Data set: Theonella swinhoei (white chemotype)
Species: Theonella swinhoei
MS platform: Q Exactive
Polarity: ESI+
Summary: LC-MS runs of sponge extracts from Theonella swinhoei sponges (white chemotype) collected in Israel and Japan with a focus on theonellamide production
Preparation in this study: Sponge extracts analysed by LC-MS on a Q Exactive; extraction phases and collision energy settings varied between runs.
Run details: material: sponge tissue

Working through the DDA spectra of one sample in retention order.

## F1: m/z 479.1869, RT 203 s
98.061 : 4% (C5H8NO+), 126.055 : 28% (C6H8NO2+), 138.055 : 100% (C7H8NO2+), 139.058 : 6%, 144.065 : 24% (C6H10NO3+)
168.065 : 58% (C8H10NO3+), 186.076 : 60% (C8H12NO4+), 189.844 : 5%, 204.086 : 66%, 256.832 : 6%
365.104 : 9%
-> [M+H]+ of (NAG)(anNAM)-None (C19H30N2O12); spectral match. OC1C(O)C(CO)OC(OC2C3COC(O3)C(NC(C)=O)C2OC(C)C(=O)O)C1NC(C)=O

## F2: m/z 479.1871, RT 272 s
126.055 : 37% (C6H8NO2+), 136.062 : 6%, 138.055 : 100% (C7H8NO2+), 144.066 : 11% (C6H10NO3+), 168.065 : 66% (C8H10NO3+)
186.076 : 64% (C8H12NO4+), 204.086 : 72%
-> Neutral formula C19H30N2O12 ([M+H]+); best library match (NAG)(anNAM)-None, SMILES CC(=O)NC1C(OC2C3COC(O3)C(NC(C)=O)C2OC(C)C(=O)O)OC(CO)C(O)C1O.

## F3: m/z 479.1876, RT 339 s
60.045 : 3%, 70.066 : 4%, 74.061 : 2%, 81.034 : 3%, 83.050 : 2%
84.045 : 3% (C4H6NO+), 92.107 : 4%, 98.061 : 3% (C5H8NO+), 104.053 : 4%, 111.044 : 3%
112.051 : 4%, 126.055 : 30% (C6H8NO2+), 127.059 : 2%, 128.071 : 8%, 129.103 : 5%
136.062 : 10%, 138.055 : 100% (C7H8NO2+), 139.059 : 7%, 142.086 : 3%, 144.065 : 21% (C6H10NO3+)
168.065 : 71% (C8H10NO3+), 169.069 : 5%, 183.077 : 3%, 184.097 : 4%, 185.099 : 5%
186.076 : 67% (C8H12NO4+), 202.107 : 8%, 204.086 : 72% (C8H14NO5+ HexNAc oxonium), 205.089 : 5%, 218.104 : 3%
233.875 : 2%, 235.046 : 2%, 240.078 : 2%, 246.130 : 2%, 278.125 : 4%
380.081 : 2%
-> Neutral formula C19H30N2O12 ([M+H]+); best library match (NAG)(anNAM)-None, SMILES O=C(O)C(C)OC1C(NC(C)=O)C2OCC(O2)C1OC1OC(CO)C(O)C(O)C1NC(C)=O.

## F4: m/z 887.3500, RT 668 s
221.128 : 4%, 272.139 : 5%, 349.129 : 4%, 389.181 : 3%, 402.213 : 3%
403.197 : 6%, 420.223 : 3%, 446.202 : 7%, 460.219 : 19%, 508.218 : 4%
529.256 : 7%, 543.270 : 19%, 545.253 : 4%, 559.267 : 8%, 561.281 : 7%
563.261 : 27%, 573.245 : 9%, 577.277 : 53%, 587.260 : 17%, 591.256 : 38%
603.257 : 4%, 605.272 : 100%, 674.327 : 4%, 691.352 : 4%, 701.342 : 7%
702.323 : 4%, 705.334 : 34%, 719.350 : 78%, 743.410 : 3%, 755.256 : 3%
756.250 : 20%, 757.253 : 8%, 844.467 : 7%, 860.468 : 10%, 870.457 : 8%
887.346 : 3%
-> Unassigned.

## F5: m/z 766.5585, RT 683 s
81.071 : 5% (C6H9+), 83.086 : 6% (C6H11+), 92.099 : 16%, 95.086 : 7% (C7H11+), 109.101 : 5% (C8H13+)
109.842 : 4%, 148.866 : 4%, 239.236 : 8%, 259.849 : 4%, 429.760 : 4%
488.034 : 5%, 538.611 : 4%, 576.510 : 4%, 577.517 : 100%, 578.523 : 40%
-> [M+NH4]+ of PG 34:1, C40H77O10P (rule-based lipid annotation).

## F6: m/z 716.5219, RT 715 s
81.071 : 7% (C6H9+), 92.099 : 27%, 95.086 : 8% (C7H11+), 109.101 : 6% (C8H13+), 135.117 : 6% (C10H15+)
167.799 : 6%, 373.392 : 6%, 575.503 : 100% (C37H67O4+), 576.505 : 52%
-> PE 34:2, C39H74NO8P, [M+H]+; phosphatidylethanolamine by its class-specific fragments.

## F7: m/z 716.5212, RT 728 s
81.071 : 8% (C6H9+), 83.086 : 5% (C6H11+), 89.060 : 11%, 92.107 : 8%, 95.086 : 8% (C7H11+)
97.102 : 6% (C7H13+), 109.102 : 7% (C8H13+), 113.885 : 5%, 117.092 : 4% (C6H13O2+), 192.934 : 4%
247.162 : 5%, 575.502 : 100%, 576.507 : 35%
-> Fragments are those of a phosphatidylethanolamine. Mass fits PE 34:2, C39H74NO8P, as [M+H]+.

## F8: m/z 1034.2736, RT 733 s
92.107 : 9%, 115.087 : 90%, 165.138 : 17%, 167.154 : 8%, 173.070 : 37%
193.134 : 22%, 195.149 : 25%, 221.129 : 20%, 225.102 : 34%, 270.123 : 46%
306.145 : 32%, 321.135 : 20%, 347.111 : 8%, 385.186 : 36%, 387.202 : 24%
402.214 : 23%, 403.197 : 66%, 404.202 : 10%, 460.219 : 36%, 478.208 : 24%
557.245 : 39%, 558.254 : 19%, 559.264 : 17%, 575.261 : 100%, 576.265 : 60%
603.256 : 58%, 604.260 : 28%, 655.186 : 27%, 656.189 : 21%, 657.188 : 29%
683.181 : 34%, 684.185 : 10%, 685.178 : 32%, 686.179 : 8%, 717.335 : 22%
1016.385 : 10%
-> Not annotated.
